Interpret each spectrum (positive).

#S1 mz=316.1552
top:
133.0648 [C9H9O+ loss of C9H13NO3] / 107.0492 [C7H7O+]
high:
299.1273 [C18H19O4+ loss of NH3] / 281.1170 [C18H17O3+ loss of H2O + NH3]
mid:
263.1073 [C18H15O2+ loss of 2 H2O + NH3] / 260.1924 / 259.1888 / 220.7927 / 203.1278 / 172.0349 / 149.0594 [C9H9O2+ loss of C9H13NO2] / 145.0648 [C10H9O+ loss of C8H13NO3] / 140.1154 / 139.1118 / 121.1013 / 113.0596 / 107.0853 / 105.0696 [C8H9+] / 95.0853 / 93.0697 / 81.0695 / 79.0544 / 72.9499 / 69.0701 / 57.0701
low:
236.9804 / 71.0348 / 65.9960
Annotation: Tentative: Enterolactone (C18H18O4, [M+NH4]+), O=C1OCC(Cc2cccc(O)c2)C1Cc1cccc(O)c1, or a close isomer. Class: Furanoid lignans. Elutes at 5.4 min.

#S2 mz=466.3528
top:
413.3051 [C27H41O3+ loss of 2 H2O + NH3]
high:
395.2950 [C27H39O2+ loss of H9NO3]
mid:
466.3533 [precursor] / 431.3152 / 297.2249 / 277.7990 / 253.1958 [C19H25+] / 197.1336 / 183.1166 [C14H15+] / 173.1323 [C13H17+] / 171.1171 [C13H15+] / 169.1012 [C13H13+] / 159.1171 [C12H15+] / 157.1013 [C12H13+] / 155.0859 / 147.1175 [C11H15+] / 145.1013 [C11H13+] / 143.0858 [C11H11+] / 133.1010 [C10H13+] / 123.1168 [C9H15+] / 121.1015 [C9H13+] / 119.0854 [C9H11+] / 109.1010 [C8H13+] / 107.0858 [C8H11+] / 97.1013 [C7H13+] / 95.0853 [C7H11+] / 93.0699 [C7H9+] / 91.0542 / 83.0859 / 81.0698 [C6H9+] / 69.0698 / 67.0543 [C5H7+] / 55.0546 [C4H7+]
low:
82.9738
Annotation: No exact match. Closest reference: 3-Dehydrocholic acid, CC(CCC(=O)O)C1CCC2C3C(O)CC4CC(=O)CCC4(C)C3CC(O)C12C ([M+NH4]+ 424.3057), shifted by +42.0470 (+C3H6). So [M+NH4]+ of C27H44O5. Treat the relationship as a lead only. Elutes at 6.4 min.

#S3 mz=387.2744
top:
277.2161 [C18H29O2+ loss of C3H10O4] / 107.0855 [C8H11+] / 95.0855 [C7H11+] / 93.0701 [C7H9+] / 81.0699 [C6H9+] / 79.0542 [C6H7+] / 67.0544 [C5H7+]
high:
173.1328 [C13H17+] / 135.1168 [C10H15+] / 121.1013 [C9H13+] / 119.0854 [C9H11+] / 109.1012 [C8H13+] / 105.0698 [C8H9+] / 91.0543 [C7H7+] / 71.0492 [C4H7O+] / 69.0700 [C5H9+] / 57.0338 [C3H5O+]
mid:
259.2059 / 241.1955 / 171.1174 / 163.1481 [C12H19+] / 161.1329 [C12H17+] / 159.1169 [C12H15+] / 149.1322 [C11H17+] / 147.1170 [C11H15+] / 145.1012 [C11H13+] / 133.1011 [C10H13+] / 131.0856 [C10H11+] / 131.0703 / 123.0811 / 117.0699 [C9H9+] / 97.0653 / 83.0857 [C6H11+] / 75.0440 / 69.0335 / 55.0545 [C4H7+]
Annotation: Level 3: related to MG 18:3, with +H2O2 (+34.0055 Da). Ion C21H39O6+, neutral C21H38O6. Reads as two hydroxyls across a double bond. The formula is firmer than the structure. Elutes at 6.2 min.

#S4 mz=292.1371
top:
292.1364 [precursor]
high:
274.1258 [C16H20NOS+ loss of H2O]
mid:
176.0531 [C10H10NS+ loss of C6H12O2] / 130.0653 [C9H8N+ loss of C7H14O2S] / 106.0650 [C7H8N+ loss of C9H14O2S]
low:
258.1490 [C16H20NO2+ loss of H2S] / 246.1311 [C15H20NS+ loss of CH2O2] / 170.0965 [C12H12N+ loss of C4H10O2S] / 166.0869 [C9H12NO2+ loss of C7H10S] / 164.0526 [C9H10NS+ loss of C7H12O2] / 163.0449 / 162.0374 [C9H8NS+ loss of C7H14O2] / 156.0807 [C11H10N+ loss of C5H12O2S] / 150.0381 [C8H8NS+ loss of C8H14O2] / 144.0803 [C10H10N+ loss of C6H12O2S] / 118.0654 [C8H8N+ loss of C8H14O2S] / 95.0855 [C7H11+ loss of C9H11NO2S] / 93.0698 [C7H9+ loss of C9H13NO2S] / 91.0544 [C7H7+] / 81.0699 [C6H9+] / 79.0540 [C6H7+] / 67.0542 [C5H7+] / 55.0545 [C4H7+]
Annotation: C16H22NO2S+; most likely C16H21NO2S as [M+H]+. No structure assigned. Confidence 0.80. Elutes at 6.4 min.

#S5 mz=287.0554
top:
287.0551 [precursor]
mid:
245.0446 [C13H9O5+ loss of C2H2O] / 195.0290 [C9H7O5+ loss of C6H4O] / 65.0387 [C5H5+]
low:
269.0435 [C15H9O5+ loss of H2O] / 251.2010 / 167.0340 [C8H7O4+ loss of C7H4O2] / 161.0586 / 153.0176 [C7H5O4+ loss of C8H6O2] / 147.0438 [C9H7O2+ loss of C6H4O4] / 140.0412 / 131.0849 / 121.1013 / 121.0393 / 119.0855 / 109.1011 / 107.0857 / 107.0489 [C7H7O+ loss of C8H4O5] / 95.0854 / 93.0702 / 81.0700 / 71.0492 / 69.0700 / 68.9972 [C3HO2+] / 67.0543 / 57.0339 [C3H5O+]
Annotation: Ion formula C15H11O6+; adduct and structure open. Confidence 1.00. Elutes at 5.3 min.

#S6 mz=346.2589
top:
275.2004 [C18H27O2+ loss of H9NO3]
high:
119.0857 [C9H11+] / 105.0700 [C8H9+] / 95.0856 [C7H11+] / 93.0698 [C7H9+] / 81.0700 [C6H9+] / 67.0544 [C5H7+]
mid:
311.2223 [C18H31O4+ loss of H2O + NH3] / 293.2111 [C18H29O3+ loss of 2 H2O + NH3] / 293.1777 / 257.1888 / 249.1847 [C16H25O2+ loss of C2H11NO3] / 221.1535 / 203.1426 / 161.1325 / 159.1171 [C12H15+ loss of C6H21NO5] / 147.1170 [C11H15+ loss of C7H21NO5] / 145.1014 [C11H13+] / 135.1171 [C10H15+] / 133.1013 [C10H13+] / 131.0854 [C10H11+] / 126.0221 / 123.0804 / 121.1012 [C9H13+] / 117.0703 [C9H9+] / 109.1013 [C8H13+] / 109.0649 / 107.0856 [C8H11+] / 99.0805 / 97.1011 [C7H13+] / 91.0543 [C7H7+] / 85.0648 [C5H9O+] / 83.0855 [C6H11+] / 79.0542 [C6H7+] / 69.0699 [C5H9+] / 55.0545 [C4H7+]
Annotation: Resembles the [M+NH4]+ spectrum of alprostadil (CCCCCC(O)C=CC1C(O)CC(=O)C1CCCCCCC(=O)O, m/z 372.2744); the precursor differs by -C2H2. That gives C18H32O5 ([M+NH4]+). The scaffold is a hypothesis. Elutes at 5.2 min.

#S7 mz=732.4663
top:
86.0964 [C5H12N+]
high:
341.2179 / 228.1344 [C10H18N3O3+] / 200.1395 [C9H18N3O2+]
mid:
454.3029 [C22H40N5O5+] / 261.1600 [C15H21N2O2+] / 183.1131 [C9H15N2O2+] / 155.1183 [C8H15N2O+] / 141.1022 [C7H13N2O+] / 120.0808 [C8H10N+]
low:
313.2238 [C15H29N4O3+] / 282.1805 [C14H24N3O3+] / 279.1690 / 138.0912 [C8H12NO+] / 87.0552 [C3H7N2O+] / 69.0698 [C5H9+]
Annotation: C37H62N7O8+; most likely C37H61N7O8 as [M+H]+. No structure assigned. Confidence 0.99. Elutes at 5.4 min.

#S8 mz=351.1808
top:
351.1798 [precursor] / 249.1487 [C15H21O3+ loss of C4H6O3] / 151.0392 [C8H7O3+]
high:
277.1435 [C16H21O4+ loss of C3H6O2] / 57.0703 [C4H9+]
mid:
259.1325 / 231.1372 / 226.1223 / 193.0503 [C10H9O4+ loss of C9H18O2] / 189.0550 [C11H9O3+ loss of C8H18O3] / 181.0498 [C9H9O4+ loss of C10H18O2] / 177.0543 [C10H9O3+ loss of C9H18O3] / 161.0602 [C10H9O2+ loss of C9H18O4] / 137.0599 [C8H9O2+] / 133.1021 / 127.1115 [C8H15O+] / 123.0442 [C7H7O2+] / 109.1014 [C8H13+] / 107.0488 [C7H7O+] / 95.0855 / 83.0853 [C6H11+] / 81.0699 [C6H9+] / 67.0545 [C5H7+] / 57.0336 / 55.0546 [C4H7+]
low:
163.0386 [C9H7O3+ loss of C10H20O3] / 153.0549 [C8H9O3+ loss of C11H18O3] / 145.0655 / 137.0745 / 117.1386 / 98.9905
Annotation: Level 3: related to the [M+H]+ ion of Cytosporone b, CCCCCCCC(=O)c1c(O)cc(O)cc1CC(=O)OCC, with +CO (+27.9949 Da). So [M+H]+ of C19H26O6. The scaffold is a hypothesis. Elutes at 5.8 min.

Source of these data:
Organism: Mus musculus
MS platform: Q Exactive
Dataset: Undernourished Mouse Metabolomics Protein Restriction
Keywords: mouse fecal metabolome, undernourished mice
